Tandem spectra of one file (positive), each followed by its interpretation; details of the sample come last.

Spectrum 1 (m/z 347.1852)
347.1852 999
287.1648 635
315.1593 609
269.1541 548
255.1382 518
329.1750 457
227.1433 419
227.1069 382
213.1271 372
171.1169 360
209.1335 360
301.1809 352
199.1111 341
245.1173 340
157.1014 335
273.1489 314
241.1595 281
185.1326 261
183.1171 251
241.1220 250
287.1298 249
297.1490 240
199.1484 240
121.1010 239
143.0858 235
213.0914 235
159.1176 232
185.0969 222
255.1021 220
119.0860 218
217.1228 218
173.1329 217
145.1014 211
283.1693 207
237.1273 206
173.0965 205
Ion formula C20H27O5+; adduct and structure open. Confidence 1.00. Retention time: 9.7 min.
Peaks:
- 119.0860 C9H11+
- 121.1010 C9H13+
- 143.0858 C11H11+
- 145.1014 C11H13+
- 157.1014 C12H13+
- 159.1176 C12H15+
- 171.1169 C13H15+
- 173.0965 C12H13O+
- 173.1329 C13H17+
- 183.1171 C14H15+
- 185.0969 C13H13O+
- 185.1326 C14H17+
- 199.1484 C15H19+
- 209.1335 C16H17+
- 213.0914 C14H13O2+
- 213.1271 C15H17O+
- 217.1228 C14H17O2+
- 227.1069 C15H15O2+
- 227.1433 C16H19O+
- 237.1273 C17H17O+
- 241.1595 C17H21O+
- 245.1173 C15H17O3+
- 255.1382 C17H19O2+ (C3H8O3 lost)
- 269.1541 C18H21O2+ (C2H6O3 lost)
- 273.1489 C17H21O3+ (C3H6O2 lost)
- 283.1693 C19H23O2+ (CH2O2 + H2O lost)
- 287.1648 C18H23O3+ (C2H4O2 lost)
- 297.1490 C19H21O3+ (CH6O2 lost)
- 301.1809 C19H25O3+ (CH2O2 lost)
- 315.1593 C19H23O4+ (CH4O lost)
- 329.1750 C20H25O4+ (H2O lost)
- 347.1852 C20H27O5+ (precursor)

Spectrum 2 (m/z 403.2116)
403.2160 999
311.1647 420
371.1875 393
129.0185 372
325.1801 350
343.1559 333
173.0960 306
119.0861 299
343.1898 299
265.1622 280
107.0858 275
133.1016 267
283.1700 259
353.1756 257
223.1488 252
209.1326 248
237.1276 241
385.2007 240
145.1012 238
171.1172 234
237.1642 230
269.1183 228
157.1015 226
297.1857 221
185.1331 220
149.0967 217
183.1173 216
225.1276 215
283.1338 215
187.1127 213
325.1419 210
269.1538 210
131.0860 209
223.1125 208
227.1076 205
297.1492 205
No confident match or formula. Retention time: 9.8 min.

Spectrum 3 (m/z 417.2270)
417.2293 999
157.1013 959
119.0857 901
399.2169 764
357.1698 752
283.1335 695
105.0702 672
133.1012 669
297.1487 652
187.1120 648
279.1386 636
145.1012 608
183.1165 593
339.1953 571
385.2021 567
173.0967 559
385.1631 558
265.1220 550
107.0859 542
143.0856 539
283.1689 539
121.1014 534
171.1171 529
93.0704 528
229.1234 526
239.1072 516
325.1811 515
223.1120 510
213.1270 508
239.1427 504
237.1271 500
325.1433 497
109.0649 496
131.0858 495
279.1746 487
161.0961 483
Ion formula C24H33O6+; adduct and structure open. Confidence 1.00. Retention time: 9.8 min.
Ranked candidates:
- C=C1CC23CC1(CC)CCC2C12CCC(OC(C)=O)C(C)(C(=O)O1)C2C3C(=O)OC as [M+H]+, p=0.06
- Asperterpene F, C=C1CC2C3(C)CCC(=O)C(C)(C)C3C(=O)C(O)C2(C)C2C(=O)OC(C)C(=O)C12C as [M+H]+, p=0.06
- Nigakilactone C, COC1=CC(C)C2CC3OC(=O)CC4C(C)C(OC)C(OC(C)=O)C(C2(C)C1=O)C34C as [M+H-H2O]+, p=0.04
- COC1C2=C(C(=O)C3(C(C)C)C(=O)CC(C)(O)C23)C23CCCC(C)(C)C2C1OC3=O as [M+H]+, p=0.03
- other, p=0.81
Peaks:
- 93.0704 C7H9+
- 105.0702 C8H9+
- 107.0859 C8H11+
- 109.0649 C7H9O+
- 119.0857 C9H11+
- 121.1014 C9H13+
- 131.0858 C10H11+
- 133.1012 C10H13+
- 143.0856 C11H11+
- 145.1012 C11H13+
- 157.1013 C12H13+
- 161.0961 C11H13O+
- 171.1171 C13H15+
- 173.0967 C12H13O+
- 183.1165 C14H15+
- 187.1120 C13H15O+
- 223.1120 C16H15O+
- 229.1234 C15H17O2+
- 239.1072 C16H15O2+
- 279.1746 C20H23O+
- 283.1335 C18H19O3+
- 297.1487 C19H21O3+
- 325.1811 C21H25O3+ (C3H8O3 lost)
- 357.1698 C21H25O5+ (C3H8O lost)
- 385.2021 C23H29O5+ (CH4O lost)
- 399.2169 C24H31O5+ (H2O lost)
- 417.2293 C24H33O6+ (precursor)

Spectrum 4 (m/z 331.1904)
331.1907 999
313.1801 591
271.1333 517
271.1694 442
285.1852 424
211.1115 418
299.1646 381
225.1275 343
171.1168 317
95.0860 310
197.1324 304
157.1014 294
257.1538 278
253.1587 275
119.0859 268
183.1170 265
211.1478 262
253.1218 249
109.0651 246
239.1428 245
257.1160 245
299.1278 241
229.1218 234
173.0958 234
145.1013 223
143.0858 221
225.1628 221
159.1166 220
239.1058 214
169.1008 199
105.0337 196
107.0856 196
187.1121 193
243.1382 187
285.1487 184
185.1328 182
Ion formula C20H27O4+; adduct and structure open. Confidence 1.00. Retention time: 9.8 min.
Peaks:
- 95.0860 C7H11+
- 105.0337 C7H5O+
- 107.0856 C8H11+
- 109.0651 C7H9O+
- 119.0859 C9H11+
- 143.0858 C11H11+
- 145.1013 C11H13+
- 157.1014 C12H13+
- 159.1166 C12H15+
- 169.1008 C13H13+
- 171.1168 C13H15+
- 173.0958 C12H13O+
- 183.1170 C14H15+
- 185.1328 C14H17+
- 187.1121 C13H15O+
- 197.1324 C15H17+
- 211.1115 C15H15O+
- 211.1478 C16H19+
- 225.1275 C16H17O+
- 243.1382 C16H19O2+ (C4H8O2 lost)
- 253.1587 C18H21O+ (C2H6O3 lost)
- 257.1538 C17H21O2+ (C3H6O2 lost)
- 271.1333 C17H19O3+ (C3H8O lost)
- 271.1694 C18H23O2+ (C2H4O2 lost)
- 285.1487 C18H21O3+ (C2H6O lost)
- 285.1852 C19H25O2+ (CH2O2 lost)
- 299.1646 C19H23O3+ (CH4O lost)
- 313.1801 C20H25O3+ (H2O lost)
- 331.1907 C20H27O4+ (precursor)

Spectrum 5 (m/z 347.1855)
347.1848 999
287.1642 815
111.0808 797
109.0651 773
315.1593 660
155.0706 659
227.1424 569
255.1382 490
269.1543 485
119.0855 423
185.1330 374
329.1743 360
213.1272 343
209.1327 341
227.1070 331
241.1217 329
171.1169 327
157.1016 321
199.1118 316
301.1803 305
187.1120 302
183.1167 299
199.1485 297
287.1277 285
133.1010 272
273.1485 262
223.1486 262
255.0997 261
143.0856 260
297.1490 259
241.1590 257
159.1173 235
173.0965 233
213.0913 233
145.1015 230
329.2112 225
Ion formula C20H27O5+; adduct and structure open. Confidence 1.00. Retention time: 9.8 min.
Peaks:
- 109.0651 C7H9O+
- 111.0808 C7H11O+
- 119.0855 C9H11+
- 133.1010 C10H13+
- 143.0856 C11H11+
- 145.1015 C11H13+
- 155.0706 C8H11O3+
- 157.1016 C12H13+
- 159.1173 C12H15+
- 171.1169 C13H15+
- 173.0965 C12H13O+
- 183.1167 C14H15+
- 185.1330 C14H17+
- 187.1120 C13H15O+
- 199.1118 C14H15O+
- 199.1485 C15H19+
- 209.1327 C16H17+
- 213.0913 C14H13O2+
- 213.1272 C15H17O+
- 223.1486 C17H19+
- 227.1070 C15H15O2+
- 241.1590 C17H21O+
- 255.1382 C17H19O2+ (C3H8O3 lost)
- 269.1543 C18H21O2+ (C2H6O3 lost)
- 273.1485 C17H21O3+ (C3H6O2 lost)
- 287.1642 C18H23O3+ (C2H4O2 lost)
- 297.1490 C19H21O3+ (CH6O2 lost)
- 301.1803 C19H25O3+ (CH2O2 lost)
- 315.1593 C19H23O4+ (CH4O lost)
- 347.1848 C20H27O5+ (precursor)

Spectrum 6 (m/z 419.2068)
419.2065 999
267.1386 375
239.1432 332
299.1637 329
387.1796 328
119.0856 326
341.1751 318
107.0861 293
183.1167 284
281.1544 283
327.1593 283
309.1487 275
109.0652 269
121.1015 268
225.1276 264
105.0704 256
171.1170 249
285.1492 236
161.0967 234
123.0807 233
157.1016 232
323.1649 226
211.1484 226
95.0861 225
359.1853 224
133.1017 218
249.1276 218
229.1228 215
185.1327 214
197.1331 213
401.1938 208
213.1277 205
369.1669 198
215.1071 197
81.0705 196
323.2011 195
Ion formula C23H31O7+; adduct and structure open. Confidence 1.00. Retention time: 9.8 min.
Peaks:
- 81.0705 C6H9+
- 95.0861 C7H11+
- 105.0704 C8H9+
- 107.0861 C8H11+
- 109.0652 C7H9O+
- 119.0856 C9H11+
- 121.1015 C9H13+
- 123.0807 C8H11O+
- 133.1017 C10H13+
- 157.1016 C12H13+
- 161.0967 C11H13O+
- 171.1170 C13H15+
- 183.1167 C14H15+
- 185.1327 C14H17+
- 197.1331 C15H17+
- 211.1484 C16H19+
- 213.1277 C15H17O+
- 215.1071 C14H15O2+
- 225.1276 C16H17O+
- 229.1228 C15H17O2+
- 239.1432 C17H19O+
- 267.1386 C18H19O2+
- 281.1544 C19H21O2+
- 285.1492 C18H21O3+
- 309.1487 C20H21O3+
- 323.1649 C21H23O3+ (C2H8O4 lost)
- 323.2011 C22H27O2+ (CH4O5 lost)
- 327.1593 C20H23O4+ (C3H8O3 lost)
- 341.1751 C21H25O4+ (C2H6O3 lost)
- 359.1853 C21H27O5+ (C2H4O2 lost)
- 419.2065 C23H31O7+ (precursor)

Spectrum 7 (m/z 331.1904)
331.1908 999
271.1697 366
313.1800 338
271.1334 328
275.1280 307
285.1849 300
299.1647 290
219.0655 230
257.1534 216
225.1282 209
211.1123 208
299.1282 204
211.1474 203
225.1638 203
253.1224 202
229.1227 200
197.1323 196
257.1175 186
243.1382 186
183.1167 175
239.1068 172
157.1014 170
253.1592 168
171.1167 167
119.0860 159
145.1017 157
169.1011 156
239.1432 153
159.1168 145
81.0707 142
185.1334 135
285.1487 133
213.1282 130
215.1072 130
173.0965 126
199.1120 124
Ion formula C20H27O4+; adduct and structure open. Confidence 1.00. Retention time: 9.9 min.
Peaks:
- 81.0707 C6H9+
- 119.0860 C9H11+
- 145.1017 C11H13+
- 157.1014 C12H13+
- 159.1168 C12H15+
- 169.1011 C13H13+
- 171.1167 C13H15+
- 173.0965 C12H13O+
- 183.1167 C14H15+
- 185.1334 C14H17+
- 197.1323 C15H17+
- 199.1120 C14H15O+
- 211.1123 C15H15O+
- 213.1282 C15H17O+
- 215.1072 C14H15O2+
- 219.0655 C12H11O4+
- 225.1282 C16H17O+
- 225.1638 C17H21+
- 229.1227 C15H17O2+
- 239.1432 C17H19O+ (C3H8O3 lost)
- 243.1382 C16H19O2+ (C4H8O2 lost)
- 253.1224 C17H17O2+ (C3H10O2 lost)
- 253.1592 C18H21O+ (C2H6O3 lost)
- 257.1175 C16H17O3+ (C4H10O lost)
- 257.1534 C17H21O2+ (C3H6O2 lost)
- 271.1334 C17H19O3+ (C3H8O lost)
- 271.1697 C18H23O2+ (C2H4O2 lost)
- 275.1280 C16H19O4+ (C4H8 lost)
- 285.1487 C18H21O3+ (C2H6O lost)
- 285.1849 C19H25O2+ (CH2O2 lost)
- 299.1647 C19H23O3+ (CH4O lost)
- 313.1800 C20H25O3+ (H2O lost)
- 331.1908 C20H27O4+ (precursor)

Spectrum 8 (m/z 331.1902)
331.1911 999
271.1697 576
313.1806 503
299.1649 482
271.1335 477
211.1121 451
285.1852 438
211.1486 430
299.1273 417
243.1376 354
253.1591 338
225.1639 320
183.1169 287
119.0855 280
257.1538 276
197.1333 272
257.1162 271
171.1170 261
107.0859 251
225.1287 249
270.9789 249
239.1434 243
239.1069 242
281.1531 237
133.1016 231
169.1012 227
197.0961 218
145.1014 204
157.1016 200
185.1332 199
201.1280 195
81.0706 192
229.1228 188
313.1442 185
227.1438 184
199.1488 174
Ion formula C20H27O4+; adduct and structure open. Confidence 1.00. Retention time: 10.0 min.
Peaks:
- 81.0706 C6H9+
- 107.0859 C8H11+
- 119.0855 C9H11+
- 133.1016 C10H13+
- 145.1014 C11H13+
- 157.1016 C12H13+
- 169.1012 C13H13+
- 171.1170 C13H15+
- 183.1169 C14H15+
- 185.1332 C14H17+
- 197.0961 C14H13O+
- 197.1333 C15H17+
- 199.1488 C15H19+
- 201.1280 C14H17O+
- 211.1121 C15H15O+
- 211.1486 C16H19+
- 225.1287 C16H17O+
- 225.1639 C17H21+
- 227.1438 C16H19O+
- 229.1228 C15H17O2+
- 239.1434 C17H19O+ (C3H8O3 lost)
- 253.1591 C18H21O+ (C2H6O3 lost)
- 257.1538 C17H21O2+ (C3H6O2 lost)
- 271.1335 C17H19O3+ (C3H8O lost)
- 271.1697 C18H23O2+ (C2H4O2 lost)
- 285.1852 C19H25O2+ (CH2O2 lost)
- 299.1649 C19H23O3+ (CH4O lost)
- 313.1806 C20H25O3+ (H2O lost)
- 331.1911 C20H27O4+ (precursor)

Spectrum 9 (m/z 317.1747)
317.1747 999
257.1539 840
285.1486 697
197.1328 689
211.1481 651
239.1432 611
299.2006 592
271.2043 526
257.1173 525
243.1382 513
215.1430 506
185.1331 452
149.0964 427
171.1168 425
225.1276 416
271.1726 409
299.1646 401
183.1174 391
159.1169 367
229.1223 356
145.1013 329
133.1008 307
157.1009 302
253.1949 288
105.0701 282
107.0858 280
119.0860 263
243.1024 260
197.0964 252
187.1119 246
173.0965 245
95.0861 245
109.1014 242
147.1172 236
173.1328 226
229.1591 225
Ion formula C19H25O4+; adduct and structure open. Confidence 1.00. Retention time: 10.0 min.
Peaks:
- 95.0861 C7H11+
- 105.0701 C8H9+
- 107.0858 C8H11+
- 109.1014 C8H13+
- 119.0860 C9H11+
- 133.1008 C10H13+
- 145.1013 C11H13+
- 147.1172 C11H15+
- 149.0964 C10H13O+
- 157.1009 C12H13+
- 159.1169 C12H15+
- 171.1168 C13H15+
- 173.0965 C12H13O+
- 173.1328 C13H17+
- 183.1174 C14H15+
- 185.1331 C14H17+
- 187.1119 C13H15O+
- 197.0964 C14H13O+
- 197.1328 C15H17+
- 211.1481 C16H19+
- 215.1430 C15H19O+
- 225.1276 C16H17O+ (C3H8O3 lost)
- 229.1223 C15H17O2+ (C4H8O2 lost)
- 229.1591 C16H21O+ (C3H4O3 lost)
- 239.1432 C17H19O+ (C2H6O3 lost)
- 243.1024 C15H15O3+ (C4H10O lost)
- 243.1382 C16H19O2+ (C3H6O2 lost)
- 257.1173 C16H17O3+ (C3H8O lost)
- 257.1539 C17H21O2+ (C2H4O2 lost)
- 285.1486 C18H21O3+ (CH4O lost)
- 299.1646 C19H23O3+ (H2O lost)
- 317.1747 C19H25O4+ (precursor)

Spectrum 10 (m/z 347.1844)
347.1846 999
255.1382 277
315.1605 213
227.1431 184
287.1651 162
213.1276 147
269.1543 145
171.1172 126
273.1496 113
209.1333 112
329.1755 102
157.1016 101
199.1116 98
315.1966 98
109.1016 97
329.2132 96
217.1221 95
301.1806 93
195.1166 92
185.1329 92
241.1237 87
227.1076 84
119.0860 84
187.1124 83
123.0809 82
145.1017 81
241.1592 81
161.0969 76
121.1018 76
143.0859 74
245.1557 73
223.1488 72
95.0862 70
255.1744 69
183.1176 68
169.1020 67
Ion formula C20H27O5+; adduct and structure open. Confidence 1.00. Retention time: 10.1 min.
Peaks:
- 95.0862 C7H11+
- 109.1016 C8H13+
- 119.0860 C9H11+
- 121.1018 C9H13+
- 123.0809 C8H11O+
- 143.0859 C11H11+
- 145.1017 C11H13+
- 157.1016 C12H13+
- 161.0969 C11H13O+
- 169.1020 C13H13+
- 171.1172 C13H15+
- 183.1176 C14H15+
- 185.1329 C14H17+
- 187.1124 C13H15O+
- 195.1166 C15H15+
- 199.1116 C14H15O+
- 209.1333 C16H17+
- 213.1276 C15H17O+
- 217.1221 C14H17O2+
- 223.1488 C17H19+
- 227.1076 C15H15O2+
- 227.1431 C16H19O+
- 241.1237 C16H17O2+
- 241.1592 C17H21O+
- 255.1382 C17H19O2+ (C3H8O3 lost)
- 255.1744 C18H23O+ (C2H4O4 lost)
- 269.1543 C18H21O2+ (C2H6O3 lost)
- 273.1496 C17H21O3+ (C3H6O2 lost)
- 287.1651 C18H23O3+ (C2H4O2 lost)
- 301.1806 C19H25O3+ (CH2O2 lost)
- 315.1605 C19H23O4+ (CH4O lost)
- 329.1755 C20H25O4+ (H2O lost)
- 347.1846 C20H27O5+ (precursor)

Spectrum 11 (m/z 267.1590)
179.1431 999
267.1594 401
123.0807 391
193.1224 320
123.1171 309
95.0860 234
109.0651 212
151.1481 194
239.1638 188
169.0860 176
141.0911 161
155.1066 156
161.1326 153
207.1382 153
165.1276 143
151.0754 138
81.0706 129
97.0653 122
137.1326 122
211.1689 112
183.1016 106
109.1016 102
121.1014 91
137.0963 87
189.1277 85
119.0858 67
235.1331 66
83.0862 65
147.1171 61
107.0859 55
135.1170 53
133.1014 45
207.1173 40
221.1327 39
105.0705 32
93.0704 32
Ion formula C15H23O4+; adduct and structure open. Confidence 1.00. Retention time: 10.1 min.
Peaks:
- 81.0706 C6H9+
- 83.0862 C6H11+
- 95.0860 C7H11+
- 97.0653 C6H9O+
- 107.0859 C8H11+
- 109.0651 C7H9O+
- 109.1016 C8H13+
- 119.0858 C9H11+
- 121.1014 C9H13+
- 123.0807 C8H11O+
- 123.1171 C9H15+
- 133.1014 C10H13+
- 135.1170 C10H15+
- 137.0963 C9H13O+
- 137.1326 C10H17+
- 141.0911 C8H13O2+
- 147.1171 C11H15+
- 151.0754 C9H11O2+
- 151.1481 C11H19+
- 155.1066 C9H15O2+
- 161.1326 C12H17+
- 165.1276 C11H17O+
- 169.0860 C9H13O3+ (C6H10O lost)
- 179.1431 C12H19O+ (C3H4O3 lost)
- 183.1016 C10H15O3+ (C5H8O lost)
- 189.1277 C13H17O+ (C2H6O3 lost)
- 193.1224 C12H17O2+ (C3H6O2 lost)
- 207.1382 C13H19O2+ (C2H4O2 lost)
- 235.1331 C14H19O3+ (CH4O lost)
- 267.1594 C15H23O4+ (precursor)

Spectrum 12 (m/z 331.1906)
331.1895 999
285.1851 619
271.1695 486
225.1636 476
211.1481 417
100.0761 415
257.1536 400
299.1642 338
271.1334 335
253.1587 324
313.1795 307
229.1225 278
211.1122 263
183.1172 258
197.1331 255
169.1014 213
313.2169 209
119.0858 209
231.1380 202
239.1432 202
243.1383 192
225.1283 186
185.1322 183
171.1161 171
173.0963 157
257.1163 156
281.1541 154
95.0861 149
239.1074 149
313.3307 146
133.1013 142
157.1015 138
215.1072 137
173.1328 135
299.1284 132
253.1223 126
Ion formula C20H27O4+; adduct and structure open. Confidence 1.00. Retention time: 10.1 min.
Peaks:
- 95.0861 C7H11+
- 119.0858 C9H11+
- 133.1013 C10H13+
- 157.1015 C12H13+
- 169.1014 C13H13+
- 173.0963 C12H13O+
- 173.1328 C13H17+
- 183.1172 C14H15+
- 185.1322 C14H17+
- 197.1331 C15H17+
- 211.1122 C15H15O+
- 211.1481 C16H19+
- 215.1072 C14H15O2+
- 225.1283 C16H17O+
- 225.1636 C17H21+
- 229.1225 C15H17O2+
- 231.1380 C15H19O2+
- 239.1432 C17H19O+ (C3H8O3 lost)
- 243.1383 C16H19O2+ (C4H8O2 lost)
- 253.1223 C17H17O2+ (C3H10O2 lost)
- 253.1587 C18H21O+ (C2H6O3 lost)
- 257.1536 C17H21O2+ (C3H6O2 lost)
- 271.1334 C17H19O3+ (C3H8O lost)
- 271.1695 C18H23O2+ (C2H4O2 lost)
- 281.1541 C19H21O2+ (CH6O2 lost)
- 285.1851 C19H25O2+ (CH2O2 lost)
- 299.1642 C19H23O3+ (CH4O lost)
- 331.1895 C20H27O4+ (precursor)

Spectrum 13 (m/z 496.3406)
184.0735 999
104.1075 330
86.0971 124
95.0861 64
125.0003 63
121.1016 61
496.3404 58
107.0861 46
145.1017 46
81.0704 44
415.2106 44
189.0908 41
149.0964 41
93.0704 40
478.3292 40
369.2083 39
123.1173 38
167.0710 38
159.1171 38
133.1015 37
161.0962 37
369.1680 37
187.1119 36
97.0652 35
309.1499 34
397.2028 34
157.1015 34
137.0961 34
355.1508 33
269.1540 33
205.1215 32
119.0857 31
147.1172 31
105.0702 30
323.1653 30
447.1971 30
Level 3: LPC 16:0 | C24H50NO7P | [M+H]+. Retention time: 10.2 min.
Peaks:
- 81.0704 C6H9+
- 86.0971 C5H12N+
- 93.0704 C7H9+
- 95.0861 C7H11+
- 104.1075 C5H14NO+
- 107.0861 C8H11+
- 121.1016 C9H13+
- 125.0003 C2H6O4P+
- 145.1017 C11H13+
- 149.0964 C10H13O+
- 184.0735 C5H15NO4P+
- 189.0908 C12H13O2+
- 478.3292 C24H49NO6P+ (H2O lost)
- 496.3404 C24H51NO7P+ (precursor)

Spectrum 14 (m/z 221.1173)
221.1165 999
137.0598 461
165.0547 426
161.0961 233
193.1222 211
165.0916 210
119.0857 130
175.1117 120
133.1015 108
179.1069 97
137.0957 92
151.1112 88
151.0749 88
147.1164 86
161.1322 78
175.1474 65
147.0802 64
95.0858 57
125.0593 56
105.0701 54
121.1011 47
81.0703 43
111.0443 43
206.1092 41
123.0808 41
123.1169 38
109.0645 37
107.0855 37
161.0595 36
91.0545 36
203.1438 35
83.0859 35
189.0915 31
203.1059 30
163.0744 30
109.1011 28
Ion formula C13H17O3+; adduct and structure open. Confidence 1.00. Retention time: 10.2 min.
Peaks:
- 81.0703 C6H9+
- 83.0859 C6H11+
- 91.0545 C7H7+
- 95.0858 C7H11+
- 105.0701 C8H9+
- 107.0855 C8H11+
- 109.0645 C7H9O+
- 109.1011 C8H13+
- 111.0443 C6H7O2+
- 119.0857 C9H11+
- 121.1011 C9H13+
- 123.0808 C8H11O+ (C5H6O2 lost)
- 123.1169 C9H15+ (C4H2O3 lost)
- 125.0593 C7H9O2+ (C6H8O lost)
- 133.1015 C10H13+ (C3H4O3 lost)
- 137.0598 C8H9O2+ (C5H8O lost)
- 137.0957 C9H13O+ (C4H4O2 lost)
- 147.0802 C10H11O+ (C3H6O2 lost)
- 147.1164 C11H15+ (C2H2O3 lost)
- 151.0749 C9H11O2+ (C4H6O lost)
- 161.0595 C10H9O2+ (C3H8O lost)
- 161.0961 C11H13O+ (C2H4O2 lost)
- 165.0547 C9H9O3+ (C4H8 lost)
- 165.0916 C10H13O2+ (C3H4O lost)
- 175.1117 C12H15O+ (CH2O2 lost)
- 179.1069 C11H15O2+ (C2H2O lost)
- 189.0915 C12H13O2+ (CH4O lost)
- 193.1222 C12H17O2+ (CO lost)
- 221.1165 C13H17O3+ (precursor)

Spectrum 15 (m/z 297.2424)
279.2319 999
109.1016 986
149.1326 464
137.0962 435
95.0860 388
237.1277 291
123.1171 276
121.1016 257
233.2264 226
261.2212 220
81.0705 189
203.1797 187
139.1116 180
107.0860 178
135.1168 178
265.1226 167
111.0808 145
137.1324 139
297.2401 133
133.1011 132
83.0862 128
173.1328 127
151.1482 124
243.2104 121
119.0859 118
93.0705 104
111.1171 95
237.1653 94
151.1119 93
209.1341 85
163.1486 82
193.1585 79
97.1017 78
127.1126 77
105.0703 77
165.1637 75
Ion formula C18H33O3+; adduct and structure open. Confidence 1.00. Retention time: 10.2 min.
Peaks:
- 81.0705 C6H9+
- 83.0862 C6H11+
- 93.0705 C7H9+
- 95.0860 C7H11+
- 97.1017 C7H13+
- 105.0703 C8H9+
- 107.0860 C8H11+
- 109.1016 C8H13+
- 111.0808 C7H11O+
- 111.1171 C8H15+
- 119.0859 C9H11+
- 121.1016 C9H13+
- 123.1171 C9H15+
- 127.1126 C8H15O+
- 133.1011 C10H13+
- 135.1168 C10H15+
- 137.0962 C9H13O+
- 137.1324 C10H17+
- 139.1116 C9H15O+
- 149.1326 C11H17+
- 151.1119 C10H15O+
- 151.1482 C11H19+
- 163.1486 C12H19+
- 165.1637 C12H21+
- 193.1585 C13H21O+
- 203.1797 C15H23+ (C3H10O3 lost)
- 233.2264 C17H29+ (CH2O2 + H2O lost)
- 261.2212 C18H29O+ (2 H2O lost)
- 279.2319 C18H31O2+ (H2O lost)
- 297.2401 C18H33O3+ (precursor)

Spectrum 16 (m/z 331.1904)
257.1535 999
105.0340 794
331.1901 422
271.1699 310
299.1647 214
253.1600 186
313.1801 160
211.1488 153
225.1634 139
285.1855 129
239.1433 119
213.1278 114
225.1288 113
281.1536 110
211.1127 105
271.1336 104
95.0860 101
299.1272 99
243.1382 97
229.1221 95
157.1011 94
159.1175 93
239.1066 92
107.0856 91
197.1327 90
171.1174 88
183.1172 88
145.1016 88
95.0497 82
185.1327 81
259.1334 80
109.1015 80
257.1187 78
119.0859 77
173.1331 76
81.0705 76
Ion formula C20H27O4+; adduct and structure open. Confidence 1.00. Retention time: 10.2 min.
Peaks:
- 81.0705 C6H9+
- 95.0497 C6H7O+
- 95.0860 C7H11+
- 105.0340 C7H5O+
- 107.0856 C8H11+
- 109.1015 C8H13+
- 119.0859 C9H11+
- 145.1016 C11H13+
- 157.1011 C12H13+
- 159.1175 C12H15+
- 171.1174 C13H15+
- 173.1331 C13H17+
- 183.1172 C14H15+
- 185.1327 C14H17+
- 197.1327 C15H17+
- 211.1127 C15H15O+
- 211.1488 C16H19+
- 213.1278 C15H17O+
- 225.1288 C16H17O+
- 229.1221 C15H17O2+
- 239.1433 C17H19O+ (C3H8O3 lost)
- 243.1382 C16H19O2+ (C4H8O2 lost)
- 253.1600 C18H21O+ (C2H6O3 lost)
- 257.1187 C16H17O3+ (C4H10O lost)
- 257.1535 C17H21O2+ (C3H6O2 lost)
- 259.1334 C16H19O3+ (C4H8O lost)
- 271.1336 C17H19O3+ (C3H8O lost)
- 271.1699 C18H23O2+ (C2H4O2 lost)
- 281.1536 C19H21O2+ (CH6O2 lost)
- 285.1855 C19H25O2+ (CH2O2 lost)
- 299.1647 C19H23O3+ (CH4O lost)
- 313.1801 C20H25O3+ (H2O lost)
- 331.1901 C20H27O4+ (precursor)

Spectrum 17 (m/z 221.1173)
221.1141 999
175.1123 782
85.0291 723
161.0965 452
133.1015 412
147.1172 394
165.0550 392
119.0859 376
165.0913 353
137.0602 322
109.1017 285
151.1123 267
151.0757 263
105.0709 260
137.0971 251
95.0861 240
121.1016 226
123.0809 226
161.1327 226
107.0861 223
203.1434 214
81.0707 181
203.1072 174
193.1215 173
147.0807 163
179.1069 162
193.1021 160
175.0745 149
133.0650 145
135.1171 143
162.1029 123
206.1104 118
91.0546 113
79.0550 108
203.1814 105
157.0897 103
No confident match or formula. Retention time: 10.3 min.

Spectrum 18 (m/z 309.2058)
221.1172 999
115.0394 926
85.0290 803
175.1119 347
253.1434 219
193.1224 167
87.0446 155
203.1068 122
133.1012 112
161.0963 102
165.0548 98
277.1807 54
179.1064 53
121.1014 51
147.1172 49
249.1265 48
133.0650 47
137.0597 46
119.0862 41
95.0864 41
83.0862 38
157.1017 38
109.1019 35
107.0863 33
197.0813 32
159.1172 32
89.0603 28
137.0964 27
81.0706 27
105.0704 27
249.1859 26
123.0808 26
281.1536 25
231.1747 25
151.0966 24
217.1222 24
Ion formula C18H29O4+; adduct and structure open. Confidence 0.97. Retention time: 10.3 min.
Peaks:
- 85.0290 C4H5O2+
- 87.0446 C4H7O2+
- 95.0864 C7H11+
- 115.0394 C5H7O3+
- 119.0862 C9H11+
- 121.1014 C9H13+
- 133.0650 C9H9O+
- 133.1012 C10H13+
- 137.0597 C8H9O2+
- 147.1172 C11H15+
- 161.0963 C11H13O+
- 165.0548 C9H9O3+
- 175.1119 C12H15O+
- 179.1064 C11H15O2+
- 193.1224 C12H17O2+
- 221.1172 C13H17O3+ (C5H12O lost)
- 253.1434 C14H21O4+ (C4H8 lost)
- 277.1807 C17H25O3+ (CH4O lost)

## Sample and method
Source given for the study: environmental samples
MS platform: Q Exactive
Preparation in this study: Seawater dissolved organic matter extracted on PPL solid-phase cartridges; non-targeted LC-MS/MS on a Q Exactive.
Extract: PPL solid-phase extraction
Setting: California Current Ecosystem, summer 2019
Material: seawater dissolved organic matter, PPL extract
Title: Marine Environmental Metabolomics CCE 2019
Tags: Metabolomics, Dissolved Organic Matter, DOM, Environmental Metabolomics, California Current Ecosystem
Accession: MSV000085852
